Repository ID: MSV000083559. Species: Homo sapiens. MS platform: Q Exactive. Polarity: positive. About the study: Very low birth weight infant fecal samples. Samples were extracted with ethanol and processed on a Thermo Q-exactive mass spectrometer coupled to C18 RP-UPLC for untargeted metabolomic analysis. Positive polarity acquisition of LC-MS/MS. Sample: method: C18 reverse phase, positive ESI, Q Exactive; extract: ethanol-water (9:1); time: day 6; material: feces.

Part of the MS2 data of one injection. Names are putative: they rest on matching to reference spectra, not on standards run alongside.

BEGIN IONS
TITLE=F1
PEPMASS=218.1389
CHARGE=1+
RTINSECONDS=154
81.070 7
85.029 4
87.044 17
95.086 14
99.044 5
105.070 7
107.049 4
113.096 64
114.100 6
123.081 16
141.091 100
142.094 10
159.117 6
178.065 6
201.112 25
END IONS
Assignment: Ion C10H20NO4+, likely [M+NH4]+ of C10H16O4; structure open.
Annotated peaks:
  81.070 C6H9+ loss of C4H11NO4
  85.029 C4H5O2+ loss of C6H15NO2
  87.044 C4H7O2+ loss of C6H13NO2
  95.086 C7H11+ loss of C3H9NO4
  99.044 C5H7O2+ loss of C5H13NO2
  105.070 C8H9+ loss of C2H11NO4
  107.049 C7H7O+ loss of C3H13NO3
  113.096 C7H13O+ loss of C3H7NO3
  123.081 C8H11O+ loss of C2H9NO3
  141.091 C8H13O2+ loss of C2H7NO2
  201.112 C10H17O4+ loss of NH3

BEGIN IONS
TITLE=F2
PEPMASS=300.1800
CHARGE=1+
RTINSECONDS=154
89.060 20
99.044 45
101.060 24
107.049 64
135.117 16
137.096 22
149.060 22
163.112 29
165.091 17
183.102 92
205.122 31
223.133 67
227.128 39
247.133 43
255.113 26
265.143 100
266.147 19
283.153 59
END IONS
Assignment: Ion C15H26NO5+, likely [M+NH4]+ of C15H22O5; structure open.
Chance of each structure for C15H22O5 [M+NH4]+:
  6% artemisinin, CC1CCC2C(C)C(=O)OC3OC4(C)CCC1C32OO4
  5% 3,4-dimethyl-5-carboxyethyl-2-furanhexanoic acid, Cc1c(CCCCCC(=O)O)oc(CCC(=O)O)c1C
  4% CC1CCC23OOC(C)(O2)C2OC3(C1)C(C)C(=O)C2C
  4% 4,4-bis(2-oxopropyl)nonane-2,5,8-trione, CC(=O)CCC(=O)C(CC(C)=O)(CC(C)=O)CC(C)=O
  81% something else
Annotated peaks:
  89.060 C4H9O2+
  99.044 C5H7O2+
  101.060 C5H9O2+ loss of C10H17NO3
  107.049 C7H7O+ loss of C8H19NO4
  135.117 C10H15+ loss of C5H11NO5
  137.096 C9H13O+ loss of C6H13NO4
  149.060 C9H9O2+ loss of C6H17NO3
  163.112 C11H15O+ loss of C4H11NO4
  165.091 C10H13O2+ loss of C5H13NO3
  183.102 C10H15O3+ loss of C5H11NO2
  205.122 C13H17O2+ loss of C2H9NO3
  223.133 C13H19O3+ loss of C2H7NO2
  227.128 C12H19O4+ loss of C3H7NO
  247.133 C15H19O3+ loss of 2 H2O + NH3
  265.143 C15H21O4+ loss of H2O + NH3
  283.153 C15H23O5+ loss of NH3

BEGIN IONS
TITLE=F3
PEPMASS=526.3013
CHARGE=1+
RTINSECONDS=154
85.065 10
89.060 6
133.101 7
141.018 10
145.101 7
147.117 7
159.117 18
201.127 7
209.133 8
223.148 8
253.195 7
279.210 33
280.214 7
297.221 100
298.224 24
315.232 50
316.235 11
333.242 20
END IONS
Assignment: Ion C27H44NO9+, likely [M+NH4]+ of C27H40O9; structure open.
Annotated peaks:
  85.065 C5H9O+
  89.060 C4H9O2+
  133.101 C10H13+
  141.018 C6H5O4+
  145.101 C11H13+
  147.117 C11H15+
  159.117 C12H15+
  201.127 C14H17O+
  209.133 C16H17+
  223.148 C17H19+
  253.195 C19H25+
  279.210 C21H27+
  297.221 C21H29O+
  315.232 C21H31O2+
  333.242 C21H33O3+ loss of C6H11NO6

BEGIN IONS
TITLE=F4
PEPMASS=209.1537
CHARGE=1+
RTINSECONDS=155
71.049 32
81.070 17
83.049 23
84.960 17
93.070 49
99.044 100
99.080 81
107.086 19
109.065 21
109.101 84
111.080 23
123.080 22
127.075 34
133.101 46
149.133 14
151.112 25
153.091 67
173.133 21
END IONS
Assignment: The ion is C13H21O2+.
Annotated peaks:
  71.049 C4H7O+ loss of C9H14O
  81.070 C6H9+ loss of C7H12O2
  83.049 C5H7O+ loss of C8H14O
  93.070 C7H9+ loss of C6H12O2
  99.044 C5H7O2+ loss of C8H14
  99.080 C6H11O+ loss of C7H10O
  107.086 C8H11+ loss of C5H10O2
  109.065 C7H9O+ loss of C6H12O
  109.101 C8H13+ loss of C5H8O2
  111.080 C7H11O+ loss of C6H10O
  123.080 C8H11O+ loss of C5H10O
  127.075 C7H11O2+ loss of C6H10
  133.101 C10H13+ loss of C3H8O2
  149.133 C11H17+ loss of C2H4O2
  151.112 C10H15O+ loss of C3H6O
  153.091 C9H13O2+ loss of C4H8
  173.133 C13H17+ loss of 2 H2O

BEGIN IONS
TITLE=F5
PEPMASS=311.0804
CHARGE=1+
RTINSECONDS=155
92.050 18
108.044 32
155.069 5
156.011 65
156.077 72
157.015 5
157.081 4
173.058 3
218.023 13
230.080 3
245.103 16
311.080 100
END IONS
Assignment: C12H14N4O4S, seen as [M+H]+. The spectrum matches Sulfadimethoxine, COc1cc(NS(=O)(=O)c2ccc(N)cc2)nc(OC)n1 (MSI level 2). The spectrum does not separate it from Sulfadoxine (COc1ncnc(NS(=O)(=O)c2ccc(N)cc2)c1OC).
Annotated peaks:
  92.050 C6H6N+
  108.044 C6H6NO+
  156.011 C6H6NO2S+ loss of C6H9N3O2
  156.077 C6H10N3O2+ loss of C6H5NO2S
  218.023 C6H8N3O4S+ loss of C6H7N
  245.103 C12H13N4O2+ loss of H2O2S
  311.080 C12H15N4O4S+ (precursor)

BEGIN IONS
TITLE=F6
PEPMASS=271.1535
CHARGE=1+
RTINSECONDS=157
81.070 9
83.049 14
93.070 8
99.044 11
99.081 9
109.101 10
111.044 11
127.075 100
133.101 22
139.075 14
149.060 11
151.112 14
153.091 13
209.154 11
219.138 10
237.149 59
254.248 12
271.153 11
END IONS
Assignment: The ion is C14H23O5+. Another ion of the same compound would help confirm this.
Annotated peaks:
  81.070 C6H9+ loss of C8H14O5
  83.049 C5H7O+ loss of C9H16O4
  93.070 C7H9+ loss of C7H14O5
  99.044 C5H7O2+ loss of C9H16O3
  99.081 C6H11O+ loss of C8H12O4
  109.101 C8H13+ loss of C6H10O5
  111.044 C6H7O2+ loss of C8H16O3
  127.075 C7H11O2+ loss of C7H12O3
  133.101 C10H13+ loss of C4H10O5
  139.075 C8H11O2+ loss of C6H12O3
  149.060 C9H9O2+ loss of C5H14O3
  151.112 C10H15O+ loss of C4H8O4
  153.091 C9H13O2+ loss of C5H10O3
  209.154 C13H21O2+ loss of CH2O3
  271.153 C14H23O5+ (precursor)

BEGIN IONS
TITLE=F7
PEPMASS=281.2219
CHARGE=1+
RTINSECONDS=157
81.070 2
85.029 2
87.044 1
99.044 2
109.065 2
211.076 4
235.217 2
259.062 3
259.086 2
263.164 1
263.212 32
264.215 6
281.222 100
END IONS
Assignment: Ion C16H29N2O2+, likely [M+H]+ of C16H28N2O2; structure open.
Annotated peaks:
  81.070 C6H9+
  85.029 C4H5O2+ loss of C12H24N2
  87.044 C4H7O2+ loss of C12H22N2
  99.044 C5H7O2+ loss of C11H22N2
  109.065 C7H9O+ loss of C9H20N2O
  235.217 C15H27N2+ loss of CH2O2
  263.212 C16H27N2O+ loss of H2O
  281.222 C16H29N2O2+ (precursor)

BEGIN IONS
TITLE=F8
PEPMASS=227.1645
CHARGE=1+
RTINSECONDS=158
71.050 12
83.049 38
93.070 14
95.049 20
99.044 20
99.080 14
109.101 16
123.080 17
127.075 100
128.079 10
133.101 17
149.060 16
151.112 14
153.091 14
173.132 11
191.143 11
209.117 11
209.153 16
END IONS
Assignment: Ion C13H23O3+, likely [M+H]+ of C13H22O3; structure open.
Annotated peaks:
  71.050 C4H7O+ loss of C9H16O2
  83.049 C5H7O+ loss of C8H16O2
  93.070 C7H9+ loss of C6H14O3
  95.049 C6H7O+ loss of C7H16O2
  99.044 C5H7O2+ loss of C8H16O
  99.080 C6H11O+ loss of C7H12O2
  109.101 C8H13+ loss of C5H10O3
  123.080 C8H11O+ loss of C5H12O2
  127.075 C7H11O2+ loss of C6H12O
  133.101 C10H13+ loss of C3H10O3
  151.112 C10H15O+ loss of C3H8O2
  153.091 C9H13O2+ loss of C4H10O
  173.132 C13H17+ loss of 3 H2O
  191.143 C13H19O+ loss of 2 H2O
  209.153 C13H21O2+ loss of H2O

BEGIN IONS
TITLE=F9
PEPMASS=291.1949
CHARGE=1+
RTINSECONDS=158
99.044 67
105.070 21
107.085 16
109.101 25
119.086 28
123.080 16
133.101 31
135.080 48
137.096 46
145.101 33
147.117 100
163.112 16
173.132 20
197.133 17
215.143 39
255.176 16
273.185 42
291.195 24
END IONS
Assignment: The ion is C18H27O3+.
Annotated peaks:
  99.044 C5H7O2+ loss of C13H20O
  105.070 C8H9+ loss of C10H18O3
  107.085 C8H11+ loss of C10H16O3
  109.101 C8H13+ loss of C10H14O3
  119.086 C9H11+ loss of C9H16O3
  123.080 C8H11O+ loss of C10H16O2
  133.101 C10H13+ loss of C8H14O3
  135.080 C9H11O+ loss of C9H16O2
  137.096 C9H13O+ loss of C9H14O2
  145.101 C11H13+ loss of C7H14O3
  147.117 C11H15+ loss of C7H12O3
  163.112 C11H15O+ loss of C7H12O2
  173.132 C13H17+ loss of C5H10O3
  197.133 C15H17+ loss of C3H10O3
  215.143 C15H19O+ loss of C3H8O2
  273.185 C18H25O2+ loss of H2O
  291.195 C18H27O3+ (precursor)

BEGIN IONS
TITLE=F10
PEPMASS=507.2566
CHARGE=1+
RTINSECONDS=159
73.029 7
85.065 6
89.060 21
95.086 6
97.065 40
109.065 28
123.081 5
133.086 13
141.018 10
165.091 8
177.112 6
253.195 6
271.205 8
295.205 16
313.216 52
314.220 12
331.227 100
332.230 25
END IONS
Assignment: Ion C27H39O9+, likely [M+H]+ of C27H38O9; structure open.
Chance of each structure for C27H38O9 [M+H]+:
  26% 11-Hydroxyprogesterone 11-glucuronide, CC(=O)C1CCC2C3CCC4=CC(=O)CCC4(C)C3C(OC3OC(C(=O)O)C(O)C(O)C3O)CC12C
  74% something else
Annotated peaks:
  73.029 C3H5O2+
  85.065 C5H9O+
  89.060 C4H9O2+
  95.086 C7H11+
  97.065 C6H9O+
  109.065 C7H9O+
  123.081 C8H11O+
  133.086 C6H13O3+
  141.018 C6H5O4+
  165.091 C10H13O2+
  177.112 C8H17O4+
  253.195 C19H25+
  271.205 C19H27O+
  295.205 C21H27O+
  313.216 C21H29O2+ loss of C6H10O7
  331.227 C21H31O3+ loss of C6H8O6

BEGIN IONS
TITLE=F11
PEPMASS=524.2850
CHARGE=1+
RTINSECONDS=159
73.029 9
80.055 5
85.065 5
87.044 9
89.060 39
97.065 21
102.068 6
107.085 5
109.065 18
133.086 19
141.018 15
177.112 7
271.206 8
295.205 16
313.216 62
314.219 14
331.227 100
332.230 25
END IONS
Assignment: Ion C27H42NO9+, likely [M+NH4]+ of C27H38O9; structure open.
Chance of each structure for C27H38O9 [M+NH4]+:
  43% 11-Hydroxyprogesterone 11-glucuronide, CC(=O)C1CCC2C3CCC4=CC(=O)CCC4(C)C3C(OC3OC(C(=O)O)C(O)C(O)C3O)CC12C
  57% something else
Annotated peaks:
  73.029 C3H5O2+
  85.065 C5H9O+
  87.044 C4H7O2+
  89.060 C4H9O2+
  97.065 C6H9O+
  107.085 C8H11+
  109.065 C7H9O+
  133.086 C6H13O3+
  141.018 C6H5O4+
  177.112 C8H17O4+
  271.206 C19H27O+
  295.205 C21H27O+
  313.216 C21H29O2+
  331.227 C21H31O3+ loss of C6H11NO6

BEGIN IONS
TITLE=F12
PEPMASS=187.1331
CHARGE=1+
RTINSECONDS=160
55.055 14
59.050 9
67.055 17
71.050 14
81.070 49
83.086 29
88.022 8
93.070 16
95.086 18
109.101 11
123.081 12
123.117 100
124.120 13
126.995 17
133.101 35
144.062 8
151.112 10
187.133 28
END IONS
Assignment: Ion C10H19O3+, likely [M+H]+ of C10H18O3; structure open.
Annotated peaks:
  55.055 C4H7+ loss of C6H12O3
  59.050 C3H7O+ loss of C7H12O2
  67.055 C5H7+ loss of C5H12O3
  71.050 C4H7O+ loss of C6H12O2
  81.070 C6H9+ loss of C4H10O3
  83.086 C6H11+ loss of C4H8O3
  93.070 C7H9+ loss of C3H10O3
  95.086 C7H11+ loss of C3H8O3
  109.101 C8H13+ loss of C2H6O3
  123.081 C8H11O+ loss of C2H8O2
  123.117 C9H15+ loss of CH2O2 + H2O
  133.101 C10H13+ loss of 3 H2O
  151.112 C10H15O+ loss of 2 H2O
  187.133 C10H19O3+ (precursor)

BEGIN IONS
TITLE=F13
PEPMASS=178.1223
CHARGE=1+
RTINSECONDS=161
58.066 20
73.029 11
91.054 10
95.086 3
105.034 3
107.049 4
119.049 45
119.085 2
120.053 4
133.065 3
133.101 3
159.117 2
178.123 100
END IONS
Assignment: The ion is C11H16NO+.
Chance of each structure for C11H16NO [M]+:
  16% (2-formylphenyl)methyl-trimethylazanium, C[N+](C)(C)Cc1ccccc1C=O
  9% trimethyl(phenacyl)azanium, C[N+](C)(C)CC(=O)c1ccccc1
  6% (3-formylphenyl)methyl-trimethylazanium, C[N+](C)(C)Cc1cccc(C=O)c1
  69% something else
Annotated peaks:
  58.066 C3H8N+ loss of C8H8O
  91.054 C7H7+ loss of C4H9NO
  95.086 C7H11+ loss of C4H5NO
  105.034 C7H5O+ loss of C4H11N
  107.049 C7H7O+ loss of C4H9N
  119.049 C8H7O+ loss of C3H9N
  119.085 C9H11+ loss of C2H5NO
  133.065 C9H9O+ loss of C2H7N
  133.101 C10H13+ loss of CH3NO
  178.123 C11H16NO+ (precursor)

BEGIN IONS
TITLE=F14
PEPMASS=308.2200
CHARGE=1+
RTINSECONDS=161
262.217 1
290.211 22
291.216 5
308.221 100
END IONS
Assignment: Ion C18H30NO3+, likely [M+H]+ of C18H29NO3; structure open.
Chance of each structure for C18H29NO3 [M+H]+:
  6% 1-hydroxy-12-(5-hydroxy-6-methylpyridin-2-yl)dodecan-6-one, Cc1nc(CCCCCCC(=O)CCCCCO)ccc1O
  4% 12-(4-hydroxyanilino)dodecanoic acid, O=C(O)CCCCCCCCCCCNc1ccc(O)cc1
  3% O=C(O)CC1(CN2CC3(CCCCC3)CC2=O)CCCCC1
  87% something else
Annotated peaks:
  262.217 C17H28NO+ loss of CH2O2
  290.211 C18H28NO2+ loss of H2O
  308.221 C18H30NO3+ (precursor)

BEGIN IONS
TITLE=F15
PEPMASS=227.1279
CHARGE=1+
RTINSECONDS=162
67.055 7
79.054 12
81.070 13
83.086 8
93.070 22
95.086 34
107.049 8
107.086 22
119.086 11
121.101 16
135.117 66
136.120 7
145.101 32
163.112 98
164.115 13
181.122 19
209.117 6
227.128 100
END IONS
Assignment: Level 3: related to the [M+H]+ ion of Dodecanedioic acid, O=C(O)CCCCCCCCCCC(=O)O, with -H4 (-4.0313 Da). So [M+H]+ of C12H18O4. The scaffold is a hypothesis.
Annotated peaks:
  67.055 C5H7+ loss of C7H12O4
  79.054 C6H7+ loss of C6H12O4
  81.070 C6H9+ loss of C6H10O4
  83.086 C6H11+ loss of C6H8O4
  93.070 C7H9+ loss of C5H10O4
  95.086 C7H11+ loss of C5H8O4
  107.049 C7H7O+ loss of C5H12O3
  107.086 C8H11+ loss of C4H8O4
  119.086 C9H11+ loss of C3H8O4
  121.101 C9H13+ loss of C3H6O4
  135.117 C10H15+ loss of C2H4O4
  145.101 C11H13+ loss of CH6O4
  163.112 C11H15O+ loss of CH2O2 + H2O
  181.122 C11H17O2+ loss of CH2O2
  209.117 C12H17O3+ loss of H2O
  227.128 C12H19O4+ (precursor)

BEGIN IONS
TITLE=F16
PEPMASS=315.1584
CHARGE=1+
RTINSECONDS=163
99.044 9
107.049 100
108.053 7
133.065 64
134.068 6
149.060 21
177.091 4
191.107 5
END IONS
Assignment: Tentative: Platyphyllonol (C19H22O4, [M+H]+), O=C(CCc1ccc(O)cc1)CC(O)CCc1ccc(O)cc1, or a close isomer.
Annotated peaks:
  107.049 C7H7O+
  133.065 C9H9O+ loss of C10H14O3

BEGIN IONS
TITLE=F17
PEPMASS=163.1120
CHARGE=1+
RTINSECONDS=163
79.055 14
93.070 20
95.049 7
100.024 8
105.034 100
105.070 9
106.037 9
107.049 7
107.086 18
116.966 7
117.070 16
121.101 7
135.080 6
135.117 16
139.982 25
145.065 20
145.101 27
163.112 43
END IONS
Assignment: The ion is C11H15O+.
Annotated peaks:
  79.055 C6H7+ loss of C5H8O
  93.070 C7H9+ loss of C4H6O
  95.049 C6H7O+ loss of C5H8
  105.034 C7H5O+ loss of C4H10
  105.070 C8H9+ loss of C3H6O
  107.049 C7H7O+ loss of C4H8
  107.086 C8H11+ loss of C3H4O
  117.070 C9H9+ loss of C2H6O
  121.101 C9H13+ loss of C2H2O
  135.080 C9H11O+ loss of C2H4
  135.117 C10H15+ loss of CO
  145.101 C11H13+ loss of H2O
  163.112 C11H15O+ (precursor)

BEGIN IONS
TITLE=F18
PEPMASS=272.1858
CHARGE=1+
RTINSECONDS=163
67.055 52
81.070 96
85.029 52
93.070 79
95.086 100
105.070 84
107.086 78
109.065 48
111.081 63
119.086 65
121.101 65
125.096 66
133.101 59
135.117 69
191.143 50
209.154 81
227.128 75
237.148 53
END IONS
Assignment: The ion is C14H26NO4+.
Annotated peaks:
  67.055 C5H7+
  81.070 C6H9+ loss of C8H17NO4
  85.029 C4H5O2+ loss of C10H21NO2
  93.070 C7H9+ loss of C7H17NO4
  95.086 C7H11+ loss of C7H15NO4
  105.070 C8H9+ loss of C6H17NO4
  107.086 C8H11+ loss of C6H15NO4
  109.065 C7H9O+ loss of C7H17NO3
  111.081 C7H11O+ loss of C7H15NO3
  119.086 C9H11+ loss of C5H15NO4
  121.101 C9H13+ loss of C5H13NO4
  125.096 C8H13O+ loss of C6H13NO3
  133.101 C10H13+ loss of C4H13NO4
  135.117 C10H15+ loss of C4H11NO4
  191.143 C13H19O+ loss of CH7NO3
  209.154 C13H21O2+ loss of CH5NO2
  227.128 C12H19O4+ loss of C2H7N
  237.148 C14H21O3+ loss of H2O + NH3

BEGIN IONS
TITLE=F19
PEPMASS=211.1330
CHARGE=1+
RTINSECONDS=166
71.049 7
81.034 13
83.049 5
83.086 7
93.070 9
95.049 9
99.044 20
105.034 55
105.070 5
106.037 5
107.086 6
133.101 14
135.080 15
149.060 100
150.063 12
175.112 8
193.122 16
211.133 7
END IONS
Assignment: The ion is C12H19O3+.
Annotated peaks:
  71.049 C4H7O+ loss of C8H12O2
  81.034 C5H5O+ loss of C7H14O2
  83.049 C5H7O+ loss of C7H12O2
  83.086 C6H11+ loss of C6H8O3
  93.070 C7H9+ loss of C5H10O3
  95.049 C6H7O+ loss of C6H12O2
  99.044 C5H7O2+ loss of C7H12O
  105.034 C7H5O+ loss of C5H14O2
  105.070 C8H9+ loss of C4H10O3
  107.086 C8H11+ loss of C4H8O3
  133.101 C10H13+ loss of C2H6O3
  135.080 C9H11O+ loss of C3H8O2
  149.060 C9H9O2+ loss of C3H10O
  175.112 C12H15O+ loss of 2 H2O
  193.122 C12H17O2+ loss of H2O
  211.133 C12H19O3+ (precursor)

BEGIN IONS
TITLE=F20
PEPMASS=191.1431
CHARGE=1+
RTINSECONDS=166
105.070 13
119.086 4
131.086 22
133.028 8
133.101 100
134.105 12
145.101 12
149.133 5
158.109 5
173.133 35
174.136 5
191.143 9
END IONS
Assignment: The ion is C13H19O+. Possibly an in-source product of F18.
Annotated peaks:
  105.070 C8H9+ loss of C5H10O
  119.086 C9H11+ loss of C4H8O
  131.086 C10H11+ loss of C3H8O
  133.101 C10H13+ loss of C3H6O
  145.101 C11H13+ loss of C2H6O
  149.133 C11H17+ loss of C2H2O
  173.133 C13H17+ loss of H2O
  191.143 C13H19O+ (precursor)

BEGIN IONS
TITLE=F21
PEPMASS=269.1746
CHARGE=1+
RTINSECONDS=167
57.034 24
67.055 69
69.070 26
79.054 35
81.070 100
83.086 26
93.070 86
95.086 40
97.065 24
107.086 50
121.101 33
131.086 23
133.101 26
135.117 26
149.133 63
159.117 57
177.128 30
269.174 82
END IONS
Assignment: The ion is C15H25O4+.
Annotated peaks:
  57.034 C3H5O+
  67.055 C5H7+
  69.070 C5H9+
  79.054 C6H7+ loss of C9H18O4
  81.070 C6H9+ loss of C9H16O4
  83.086 C6H11+ loss of C9H14O4
  93.070 C7H9+ loss of C8H16O4
  95.086 C7H11+ loss of C8H14O4
  97.065 C6H9O+ loss of C9H16O3
  107.086 C8H11+ loss of C7H14O4
  121.101 C9H13+ loss of C6H12O4
  131.086 C10H11+ loss of C5H14O4
  133.101 C10H13+ loss of C5H12O4
  135.117 C10H15+ loss of C5H10O4
  149.133 C11H17+ loss of C4H8O4
  159.117 C12H15+ loss of C3H10O4
  177.128 C12H17O+ loss of C3H8O3
  269.174 C15H25O4+ (precursor)

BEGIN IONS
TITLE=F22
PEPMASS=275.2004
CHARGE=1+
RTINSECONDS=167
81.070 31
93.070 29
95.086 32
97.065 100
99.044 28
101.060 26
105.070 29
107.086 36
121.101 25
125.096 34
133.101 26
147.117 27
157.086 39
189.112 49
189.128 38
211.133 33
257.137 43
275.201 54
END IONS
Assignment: The ion is C18H27O2+.
Chance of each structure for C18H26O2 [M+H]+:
  9% CC(=O)C=CC=C(C)C=CC12OC1(C)CCCC2(C)C
  3% CC(=O)C=CC=C(C)C=CC1=C(C)C(O)CCC1(C)C
  88% something else
Annotated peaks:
  81.070 C6H9+ loss of C12H18O2
  93.070 C7H9+ loss of C11H18O2
  95.086 C7H11+ loss of C11H16O2
  97.065 C6H9O+ loss of C12H18O
  99.044 C5H7O2+ loss of C13H20
  101.060 C5H9O2+ loss of C13H18
  105.070 C8H9+ loss of C10H18O2
  107.086 C8H11+ loss of C10H16O2
  121.101 C9H13+ loss of C9H14O2
  125.096 C8H13O+ loss of C10H14O
  133.101 C10H13+ loss of C8H14O2
  147.117 C11H15+ loss of C7H12O2
  189.128 C13H17O+ loss of C5H10O
  275.201 C18H27O2+ (precursor)

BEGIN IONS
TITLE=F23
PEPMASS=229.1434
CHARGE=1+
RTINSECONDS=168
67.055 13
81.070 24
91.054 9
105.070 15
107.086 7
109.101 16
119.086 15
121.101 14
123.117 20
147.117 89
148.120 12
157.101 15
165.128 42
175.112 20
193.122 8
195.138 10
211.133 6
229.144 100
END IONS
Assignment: Level 3: C12H20O4 | [M+H]+ | FA 12:2;O2 or isomer.
Annotated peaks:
  67.055 C5H7+ loss of C7H14O4
  81.070 C6H9+ loss of C6H12O4
  91.054 C7H7+ loss of C5H14O4
  105.070 C8H9+ loss of C4H12O4
  107.086 C8H11+ loss of C4H10O4
  109.101 C8H13+ loss of C4H8O4
  119.086 C9H11+ loss of C3H10O4
  121.101 C9H13+ loss of C3H8O4
  123.117 C9H15+ loss of C3H6O4
  147.117 C11H15+ loss of CH6O4
  157.101 C12H13+ loss of H8O4
  165.128 C11H17O+ loss of CH2O2 + H2O
  175.112 C12H15O+ loss of 3 H2O
  193.122 C12H17O2+ loss of 2 H2O
  229.144 C12H21O4+ (precursor)

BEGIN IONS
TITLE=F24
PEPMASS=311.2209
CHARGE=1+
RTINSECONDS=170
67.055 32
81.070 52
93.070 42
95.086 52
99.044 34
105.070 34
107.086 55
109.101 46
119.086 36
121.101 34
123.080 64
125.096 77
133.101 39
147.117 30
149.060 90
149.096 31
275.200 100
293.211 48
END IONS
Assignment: The ion is C18H31O4+.
Annotated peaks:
  67.055 C5H7+
  81.070 C6H9+
  93.070 C7H9+
  95.086 C7H11+
  99.044 C5H7O2+
  105.070 C8H9+
  107.086 C8H11+
  109.101 C8H13+
  119.086 C9H11+ loss of C9H20O4
  121.101 C9H13+ loss of C9H18O4
  123.080 C8H11O+ loss of C10H20O3
  125.096 C8H13O+ loss of C10H18O3
  133.101 C10H13+ loss of C8H18O4
  147.117 C11H15+ loss of C7H16O4
  149.060 C9H9O2+ loss of C9H22O2
  149.096 C10H13O+ loss of C8H18O3
  275.200 C18H27O2+ loss of 2 H2O
  293.211 C18H29O3+ loss of H2O

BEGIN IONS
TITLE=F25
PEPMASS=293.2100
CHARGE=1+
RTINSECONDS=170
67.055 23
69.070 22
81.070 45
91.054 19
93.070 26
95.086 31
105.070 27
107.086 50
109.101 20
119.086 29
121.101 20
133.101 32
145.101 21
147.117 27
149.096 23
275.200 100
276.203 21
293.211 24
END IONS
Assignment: The ion is C18H29O3+. Class: Fatty Acyls.
Annotated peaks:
  67.055 C5H7+
  69.070 C5H9+
  81.070 C6H9+
  91.054 C7H7+
  93.070 C7H9+
  95.086 C7H11+ loss of C11H18O3
  105.070 C8H9+ loss of C10H20O3
  107.086 C8H11+ loss of C10H18O3
  109.101 C8H13+ loss of C10H16O3
  119.086 C9H11+ loss of C9H18O3
  121.101 C9H13+ loss of C9H16O3
  133.101 C10H13+ loss of C8H16O3
  145.101 C11H13+ loss of C7H16O3
  147.117 C11H15+ loss of C7H14O3
  149.096 C10H13O+ loss of C8H16O2
  275.200 C18H27O2+ loss of H2O
  293.211 C18H29O3+ (precursor)

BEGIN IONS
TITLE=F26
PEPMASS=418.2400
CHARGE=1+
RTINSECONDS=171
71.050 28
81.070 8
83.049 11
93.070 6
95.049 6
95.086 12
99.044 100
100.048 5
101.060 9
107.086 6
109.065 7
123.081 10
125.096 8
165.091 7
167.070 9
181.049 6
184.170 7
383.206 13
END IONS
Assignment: Ion C20H36NO8+, likely [M+NH4]+ of C20H32O8; structure open.
Annotated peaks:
  71.050 C4H7O+
  81.070 C6H9+
  83.049 C5H7O+
  93.070 C7H9+
  95.049 C6H7O+
  95.086 C7H11+
  99.044 C5H7O2+
  101.060 C5H9O2+
  107.086 C8H11+
  109.065 C7H9O+
  123.081 C8H11O+
  125.096 C8H13O+
  165.091 C10H13O2+
  167.070 C9H11O3+
  181.049 C9H9O4+
  184.170 C11H22NO+
  383.206 C20H31O7+ loss of H2O + NH3

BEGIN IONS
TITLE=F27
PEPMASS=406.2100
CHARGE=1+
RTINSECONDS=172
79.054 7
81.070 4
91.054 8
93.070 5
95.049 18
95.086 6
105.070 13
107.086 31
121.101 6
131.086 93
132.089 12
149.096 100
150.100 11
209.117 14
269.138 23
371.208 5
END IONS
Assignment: Ion C18H32NO9+, likely [M+NH4]+ of C18H28O9; structure open.
Annotated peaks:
  79.054 C6H7+
  81.070 C6H9+
  91.054 C7H7+
  93.070 C7H9+
  95.049 C6H7O+
  95.086 C7H11+
  105.070 C8H9+
  107.086 C8H11+
  121.101 C9H13+
  131.086 C10H11+
  149.096 C10H13O+
  209.117 C12H17O3+ loss of C6H15NO6
  269.138 C14H21O5+ loss of C4H11NO4

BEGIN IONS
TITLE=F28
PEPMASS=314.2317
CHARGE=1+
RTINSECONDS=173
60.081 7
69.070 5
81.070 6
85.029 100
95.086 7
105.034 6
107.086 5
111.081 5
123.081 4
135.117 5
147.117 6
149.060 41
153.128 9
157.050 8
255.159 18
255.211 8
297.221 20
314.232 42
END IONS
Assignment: acylcarnitine; CAR 10:1; C17H31NO4; [M+H]+.
Annotated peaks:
  60.081 C3H10N+
  69.070 C5H9+
  81.070 C6H9+
  85.029 C4H5O2+
  95.086 C7H11+
  105.034 C7H5O+
  107.086 C8H11+
  111.081 C7H11O+
  123.081 C8H11O+ loss of C9H21NO3
  135.117 C10H15+ loss of C7H17NO4
  147.117 C11H15+ loss of C6H17NO4
  149.060 C9H9O2+ loss of C8H23NO2
  153.128 C10H17O+ loss of C7H15NO3
  157.050 C7H9O4+ loss of C10H23N
  255.159 C14H23O4+ loss of C3H9N
  314.232 C17H32NO4+ (precursor)

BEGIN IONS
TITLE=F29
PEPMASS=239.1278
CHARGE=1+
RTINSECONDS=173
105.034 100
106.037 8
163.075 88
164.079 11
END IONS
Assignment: Ion C13H19O4+, likely [M+H]+ of C13H18O4; structure open. Class: Benzene and substituted derivatives.
Annotated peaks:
  105.034 C7H5O+ loss of C6H14O3
  163.075 C10H11O2+ loss of C3H8O2
